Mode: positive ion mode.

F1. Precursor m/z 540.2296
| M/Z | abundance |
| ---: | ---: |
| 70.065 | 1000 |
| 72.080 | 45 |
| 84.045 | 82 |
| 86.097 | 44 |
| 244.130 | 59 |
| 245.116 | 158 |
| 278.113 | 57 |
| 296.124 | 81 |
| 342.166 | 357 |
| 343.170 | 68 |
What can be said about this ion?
C23H34N5O10+; most likely C23H33N5O10 as [M+H]+. No structure assigned. Retention 6.4 min.
Peak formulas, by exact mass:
- 70.065: C4H8N+
- 72.080: C4H10N+
- 84.045: C4H6NO+
- 86.097: C5H12N+
- 244.130: C10H18N3O4+
- 245.116: C13H15N3O2+•
- 278.113: C13H16N3O4+
- 296.124: C13H18N3O5+
- 342.166: C15H24N3O6+

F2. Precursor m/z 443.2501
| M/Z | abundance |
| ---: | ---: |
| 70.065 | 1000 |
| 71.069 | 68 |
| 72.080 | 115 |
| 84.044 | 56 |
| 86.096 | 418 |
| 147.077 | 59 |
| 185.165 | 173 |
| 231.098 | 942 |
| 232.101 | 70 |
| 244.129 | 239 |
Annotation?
C20H35N4O7+; most likely C20H34N4O7 as [M+H]+. No structure assigned. Retention 6.4 min.
Peak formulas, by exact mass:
- 70.065: C4H8N+
- 72.080: C4H10N+
- 84.044: C4H6NO+
- 86.096: C5H12N+
- 147.077: C5H11N2O3+
- 185.165: C10H21N2O+
- 231.098: C9H15N2O5+
- 244.129: C10H18N3O4+

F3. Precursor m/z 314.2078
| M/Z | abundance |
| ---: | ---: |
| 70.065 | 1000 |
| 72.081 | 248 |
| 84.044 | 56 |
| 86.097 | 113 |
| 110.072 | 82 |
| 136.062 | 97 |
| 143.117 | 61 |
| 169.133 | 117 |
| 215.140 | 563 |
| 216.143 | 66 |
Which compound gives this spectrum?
C15H28N3O4+; most likely C15H27N3O4 as [M+H]+. No structure assigned. Retention 6.5 min.
Peak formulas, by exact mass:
- 70.065: C4H8N+
- 72.081: C4H10N+
- 84.044: C4H6NO+
- 86.097: C5H12N+
- 110.072: C5H8N3+
- 215.140: C10H19N2O3+ loss of C5H9NO
Ranked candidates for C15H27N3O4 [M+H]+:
- Val-Pro-Val, CC(C)C(N)C(=O)N1CCCC1C(=O)NC(C(=O)O)C(C)C 0.22
- Pro-Val-Val, CC(C)C(NC(=O)C(NC(=O)C1CCCN1)C(C)C)C(=O)O 0.08
- Val-Val-Pro, CC(C)C(N)C(=O)NC(C(=O)N1CCCC1C(=O)O)C(C)C 0.06
- other 0.64

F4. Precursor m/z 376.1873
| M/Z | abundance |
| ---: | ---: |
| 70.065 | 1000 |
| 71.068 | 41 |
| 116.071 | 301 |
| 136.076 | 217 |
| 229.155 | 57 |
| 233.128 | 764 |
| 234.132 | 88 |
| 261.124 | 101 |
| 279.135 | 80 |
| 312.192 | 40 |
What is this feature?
C19H26N3O5+; most likely C19H25N3O5 as [M+H]+. No structure assigned. Retention 6.5 min.
Peak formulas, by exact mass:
- 70.065: C4H8N+
- 116.071: C5H10NO2+
- 136.076: C8H10NO+
- 229.155: C11H21N2O3+
- 233.128: C13H17N2O2+
- 261.124: C14H17N2O3+
- 279.135: C14H19N2O4+ loss of C5H7NO
Ranked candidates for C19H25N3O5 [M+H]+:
- Pro-Tyr-Pro, O=C(NC(Cc1ccc(O)cc1)C(=O)N1CCCC1C(=O)O)C1CCCN1 0.46
- Tyr-Pro-Pro, NC(Cc1ccc(O)cc1)C(=O)N1CCCC1C(=O)N1CCCC1C(=O)O 0.06
- other 0.48

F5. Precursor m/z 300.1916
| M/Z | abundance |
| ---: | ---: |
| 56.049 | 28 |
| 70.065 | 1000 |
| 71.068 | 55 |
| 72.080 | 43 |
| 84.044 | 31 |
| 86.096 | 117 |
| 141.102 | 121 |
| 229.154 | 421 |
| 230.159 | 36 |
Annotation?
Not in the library, but it fragments like diprotin A (CCC(C)C(N)C(=O)N1CCCC1C(=O)NC(C(=O)O)C(C)CC) offset by -42.0470 = -C3H6. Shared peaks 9, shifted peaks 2. Formula C14H25N3O4, [M+H]+. Treat the relationship as a lead only. Retention 6.5 min.
Peak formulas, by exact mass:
- 70.065: C4H8N+
- 72.080: C4H10N+
- 84.044: C4H6NO+
- 86.096: C5H12N+
- 141.102: C7H13N2O+
- 229.154: C11H21N2O3+ loss of C3H5NO

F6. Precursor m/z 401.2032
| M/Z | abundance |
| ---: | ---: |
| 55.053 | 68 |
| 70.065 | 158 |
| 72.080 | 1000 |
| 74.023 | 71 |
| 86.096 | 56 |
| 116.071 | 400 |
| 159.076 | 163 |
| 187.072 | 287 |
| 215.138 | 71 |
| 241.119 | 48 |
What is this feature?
C17H29N4O7+; most likely C17H28N4O7 as [M+H]+. No structure assigned. Retention 6.5 min.
Peak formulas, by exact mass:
- 55.053: C4H7+
- 70.065: C4H8N+
- 72.080: C4H10N+
- 86.096: C5H12N+
- 116.071: C5H10NO2+
- 159.076: C6H11N2O3+
- 187.072: C7H11N2O4+
- 215.138: C10H19N2O3+
- 241.119: C11H17N2O4+

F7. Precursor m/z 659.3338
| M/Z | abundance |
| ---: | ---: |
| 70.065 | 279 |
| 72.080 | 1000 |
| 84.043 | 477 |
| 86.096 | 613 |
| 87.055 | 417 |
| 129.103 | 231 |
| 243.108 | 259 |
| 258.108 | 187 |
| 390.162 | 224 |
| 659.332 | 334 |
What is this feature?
C27H47N8O11+; most likely C27H46N8O11 as [M+H]+. No structure assigned. Retention 6.5 min.
Peak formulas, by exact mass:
- 70.065: C4H8N+
- 72.080: C4H10N+
- 86.096: C5H12N+
- 87.055: C3H7N2O+
- 129.103: C6H13N2O+
- 243.108: C8H19O8+
- 258.108: C10H16N3O5+
- 390.162: C14H24N5O8+
- 659.332: C27H47N8O11+ (precursor)

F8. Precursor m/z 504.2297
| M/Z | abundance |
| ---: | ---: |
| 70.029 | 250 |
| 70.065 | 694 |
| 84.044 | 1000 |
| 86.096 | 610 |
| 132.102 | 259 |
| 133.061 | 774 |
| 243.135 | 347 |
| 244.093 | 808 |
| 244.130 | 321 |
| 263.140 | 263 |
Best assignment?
C20H34N5O10+; most likely C20H33N5O10 as [M+H]+. No structure assigned. Retention 6.5 min.
Peak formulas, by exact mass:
- 70.029: C3H4NO+
- 70.065: C4H8N+
- 84.044: C4H6NO+
- 86.096: C5H12N+
- 132.102: C6H14NO2+
- 133.061: C4H9N2O3+
- 243.135: C11H19N2O4+
- 244.093: C9H14N3O5+
- 244.130: C10H18N3O4+
- 263.140: C14H19N2O3+

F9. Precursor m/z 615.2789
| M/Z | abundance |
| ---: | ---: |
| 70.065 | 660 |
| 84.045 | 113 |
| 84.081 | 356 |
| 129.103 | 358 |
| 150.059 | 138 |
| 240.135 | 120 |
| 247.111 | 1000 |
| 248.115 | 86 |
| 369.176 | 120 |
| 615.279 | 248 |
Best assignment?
C26H43N6O9S+; most likely C26H42N6O9S as [M+H]+. No structure assigned. Retention 6.6 min.
Peak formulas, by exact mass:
- 70.065: C4H8N+
- 84.045: C4H6NO+
- 84.081: C5H10N+
- 129.103: C6H13N2O+
- 150.059: C5H12NO2S+
- 240.135: C11H18N3O3+
- 615.279: C26H43N6O9S+ (precursor)
Ranked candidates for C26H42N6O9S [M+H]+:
- CSCCC(NC(=O)C1CCCN1C(=O)C(CCC(=O)O)NC(=O)C(CCCCN)NC(=O)C1CCC(=O)N1)C(=O)O (in silico) 0.21
- other 0.79

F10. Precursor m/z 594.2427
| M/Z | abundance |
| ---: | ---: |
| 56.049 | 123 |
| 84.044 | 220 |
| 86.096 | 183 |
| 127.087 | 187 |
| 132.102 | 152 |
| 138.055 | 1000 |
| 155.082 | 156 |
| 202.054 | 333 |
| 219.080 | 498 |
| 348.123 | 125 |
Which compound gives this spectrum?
C23H40N5O11S+; most likely C23H39N5O11S as [M+H]+. No structure assigned. Retention 6.6 min.
Peak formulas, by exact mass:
- 56.049: C3H6N+
- 84.044: C4H6NO+
- 86.096: C5H12N+
- 127.087: C6H11N2O+
- 132.102: C6H14NO2+
- 138.055: C7H8NO2+
- 155.082: C7H11N2O2+
- 202.054: C8H12NO3S+
- 348.123: C13H22N3O6S+

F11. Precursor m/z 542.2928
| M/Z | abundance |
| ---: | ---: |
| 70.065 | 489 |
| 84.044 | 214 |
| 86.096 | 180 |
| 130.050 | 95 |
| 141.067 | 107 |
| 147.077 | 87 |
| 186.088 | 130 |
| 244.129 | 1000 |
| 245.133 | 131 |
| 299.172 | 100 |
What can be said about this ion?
C23H40N7O8+; most likely C23H39N7O8 as [M+H]+. No structure assigned. Likely class: Polypeptides. Retention 6.6 min.
Peak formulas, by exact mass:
- 70.065: C4H8N+
- 84.044: C4H6NO+
- 86.096: C5H12N+
- 130.050: C5H8NO3+
- 141.067: C6H9N2O2+
- 147.077: C5H11N2O3+
- 186.088: C7H12N3O3+
- 244.129: C10H18N3O4+
Ranked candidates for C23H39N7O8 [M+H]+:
- CC(C)CC(NC(=O)CNC(=O)C(N)CCC(N)=O)C(=O)N1CCCC1C(=O)NC(CCC(N)=O)C(=O)O (in silico) 0.10
- CCC(C)C(NC(=O)CNC(=O)C(N)CCC(N)=O)C(=O)N1CCCC1C(=O)NC(CCC(N)=O)C(=O)O (in silico) 0.03
- other 0.87

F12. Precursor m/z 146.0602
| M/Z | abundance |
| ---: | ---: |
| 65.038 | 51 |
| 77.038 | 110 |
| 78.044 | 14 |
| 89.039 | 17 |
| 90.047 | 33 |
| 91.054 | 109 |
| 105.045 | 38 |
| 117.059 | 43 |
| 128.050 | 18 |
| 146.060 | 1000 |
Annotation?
The ion is C9H8NO+. Retention 6.6 min.
Peak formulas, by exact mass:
- 65.038: C5H5+ loss of C4H3NO
- 77.038: C6H5+ loss of C3H3NO
- 89.039: C7H5+ loss of C2H3NO
- 90.047: C7H6+•
- 91.054: C7H7+ loss of C2HNO
- 128.050: C9H6N+ loss of H2O
- 146.060: C9H8NO+ (precursor)

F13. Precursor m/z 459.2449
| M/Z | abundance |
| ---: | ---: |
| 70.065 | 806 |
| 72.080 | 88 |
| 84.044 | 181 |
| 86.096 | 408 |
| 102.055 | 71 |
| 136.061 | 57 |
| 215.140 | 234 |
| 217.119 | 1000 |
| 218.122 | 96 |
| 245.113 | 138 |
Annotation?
The ion is C20H35N4O8+. Retention 6.6 min.
Peak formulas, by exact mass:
- 70.065: C4H8N+
- 72.080: C4H10N+
- 84.044: C4H6NO+
- 86.096: C5H12N+
- 102.055: C4H8NO2+
- 136.061: C4H10NO4+
- 215.140: C10H19N2O3+
- 217.119: C9H17N2O4+
- 245.113: C10H17N2O5+

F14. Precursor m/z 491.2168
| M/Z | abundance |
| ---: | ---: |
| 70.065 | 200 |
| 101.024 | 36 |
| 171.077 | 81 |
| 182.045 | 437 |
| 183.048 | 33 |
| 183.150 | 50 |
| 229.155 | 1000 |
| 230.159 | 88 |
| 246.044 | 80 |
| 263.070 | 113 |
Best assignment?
The ion is C20H35N4O8S+. Retention 6.6 min.
Peak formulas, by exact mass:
- 70.065: C4H8N+
- 171.077: C7H11N2O3+
- 182.045: C8H8NO4+
- 183.150: C10H19N2O+
- 229.155: C11H21N2O3+
- 246.044: C9H12NO5S+

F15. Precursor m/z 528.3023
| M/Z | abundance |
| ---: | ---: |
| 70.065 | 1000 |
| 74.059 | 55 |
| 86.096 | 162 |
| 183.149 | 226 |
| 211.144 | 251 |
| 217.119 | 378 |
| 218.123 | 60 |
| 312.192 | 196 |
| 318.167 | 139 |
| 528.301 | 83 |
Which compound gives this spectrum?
C24H42N5O8+; most likely C24H41N5O8 as [M+H]+. No structure assigned. Retention 6.7 min.
Peak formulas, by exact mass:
- 70.065: C4H8N+
- 74.059: C3H8NO+
- 86.096: C5H12N+
- 183.149: C10H19N2O+
- 211.144: C11H19N2O2+
- 217.119: C9H17N2O4+
- 312.192: C15H26N3O4+
- 528.301: C24H42N5O8+ (precursor)

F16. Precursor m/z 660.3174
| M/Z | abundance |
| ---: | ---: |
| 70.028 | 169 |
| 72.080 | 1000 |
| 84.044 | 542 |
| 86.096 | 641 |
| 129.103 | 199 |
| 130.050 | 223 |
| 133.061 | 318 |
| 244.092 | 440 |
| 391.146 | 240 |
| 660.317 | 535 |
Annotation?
C27H46N7O12+; most likely C27H45N7O12 as [M+H]+. No structure assigned. Retention 6.7 min.
Peak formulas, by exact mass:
- 70.028: C3H4NO+
- 72.080: C4H10N+
- 84.044: C4H6NO+
- 86.096: C5H12N+
- 129.103: C6H13N2O+
- 130.050: C5H8NO3+
- 133.061: C4H9N2O3+
- 244.092: C9H14N3O5+
- 391.146: C14H23N4O9+
- 660.317: C27H46N7O12+ (precursor)
Ranked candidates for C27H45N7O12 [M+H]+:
- CCC(C)C(N)C(=O)NCC(=O)NC(C(=O)NC(CC(=O)O)C(=O)NC(CCC(N)=O)C(=O)NC(CCC(=O)O)C(=O)O)C(C)C (in silico) 0.21
- other 0.79

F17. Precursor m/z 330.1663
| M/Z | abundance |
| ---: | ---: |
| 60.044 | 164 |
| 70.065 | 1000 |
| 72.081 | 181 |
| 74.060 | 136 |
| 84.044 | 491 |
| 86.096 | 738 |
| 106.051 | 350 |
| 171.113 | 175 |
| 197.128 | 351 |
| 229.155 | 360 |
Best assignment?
The ion is C14H24N3O6+. Retention 6.7 min.
Peak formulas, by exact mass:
- 60.044: C2H6NO+
- 70.065: C4H8N+
- 72.081: C4H10N+
- 74.060: C3H8NO+
- 84.044: C4H6NO+
- 86.096: C5H12N+
- 106.051: C3H8NO3+
- 171.113: C8H15N2O2+
- 197.128: C10H17N2O2+
- 229.155: C11H21N2O3+

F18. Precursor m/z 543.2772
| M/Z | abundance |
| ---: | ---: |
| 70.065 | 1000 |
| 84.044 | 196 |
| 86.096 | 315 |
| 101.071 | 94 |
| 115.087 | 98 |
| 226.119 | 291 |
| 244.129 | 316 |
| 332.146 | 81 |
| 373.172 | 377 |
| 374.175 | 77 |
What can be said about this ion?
C23H39N6O9+; most likely C23H38N6O9 as [M+H]+. No structure assigned. Retention 6.7 min.
Peak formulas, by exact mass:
- 70.065: C4H8N+
- 84.044: C4H6NO+
- 86.096: C5H12N+
- 101.071: C4H9N2O+
- 115.087: C5H11N2O+
- 226.119: C10H16N3O3+
- 244.129: C10H18N3O4+
- 332.146: C13H22N3O7+
- 373.172: C15H25N4O7+
Ranked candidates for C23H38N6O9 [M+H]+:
- CCC(C)C(NC(=O)CN)C(=O)N1CCCC1C(=O)NC(CCC(N)=O)C(=O)NC(CCC(=O)O)C(=O)O (in silico) 0.10
- CC(C)CC(NC(=O)CN)C(=O)N1CCCC1C(=O)NC(CCC(N)=O)C(=O)NC(CCC(=O)O)C(=O)O (in silico) 0.07
- other 0.83

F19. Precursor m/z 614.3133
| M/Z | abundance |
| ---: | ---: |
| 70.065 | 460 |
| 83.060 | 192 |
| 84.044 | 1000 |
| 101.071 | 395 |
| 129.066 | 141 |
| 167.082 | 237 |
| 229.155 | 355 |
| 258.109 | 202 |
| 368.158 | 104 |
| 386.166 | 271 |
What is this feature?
C26H44N7O10+; most likely C26H43N7O10 as [M+H]+. No structure assigned. Likely class: Polypeptides. Retention 6.7 min.
Peak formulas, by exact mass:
- 70.065: C4H8N+
- 83.060: C4H7N2+
- 84.044: C4H6NO+
- 101.071: C4H9N2O+
- 129.066: C5H9N2O2+
- 167.082: C8H11N2O2+
- 229.155: C11H21N2O3+
- 258.109: C10H16N3O5+

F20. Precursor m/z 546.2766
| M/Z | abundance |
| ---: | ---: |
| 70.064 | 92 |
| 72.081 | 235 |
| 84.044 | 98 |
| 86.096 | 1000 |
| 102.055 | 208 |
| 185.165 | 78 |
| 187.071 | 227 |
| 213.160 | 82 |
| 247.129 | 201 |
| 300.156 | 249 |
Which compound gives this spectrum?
C23H40N5O10+; most likely C23H39N5O10 as [M+H]+. No structure assigned. Likely class: Carboxylic acids and derivatives. Retention 6.8 min.
Peak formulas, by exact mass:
- 70.064: C4H8N+
- 72.081: C4H10N+
- 84.044: C4H6NO+
- 86.096: C5H12N+
- 102.055: C4H8NO2+
- 185.165: C10H21N2O+
- 187.071: C7H11N2O4+
- 213.160: C11H21N2O2+
- 247.129: C10H19N2O5+
- 300.156: C13H22N3O5+
Ranked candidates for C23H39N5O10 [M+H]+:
- CCC(C)C(NC(=O)C(CCC(=O)O)NC(=O)CN)C(=O)NC(C(=O)NC(CCC(=O)O)C(=O)O)C(C)C (in silico) 0.13
- other 0.87

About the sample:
Source: Pseudomonas aeruginosa
Mass spectrometer: timsTOF Pro
Preparation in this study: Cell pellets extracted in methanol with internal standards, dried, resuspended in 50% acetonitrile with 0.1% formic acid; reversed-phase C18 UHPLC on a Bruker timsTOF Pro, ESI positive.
Run details: medium: LB medium; extract: methanol; material: bacterial cell pellet; method: reversed-phase C18 LC-MS, ESI positive, timsTOF Pro; time: grown to OD600 about 2; strain: isolate MHH17704
Dataset: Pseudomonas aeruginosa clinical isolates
Tags: Pseudomonas aeruginosa
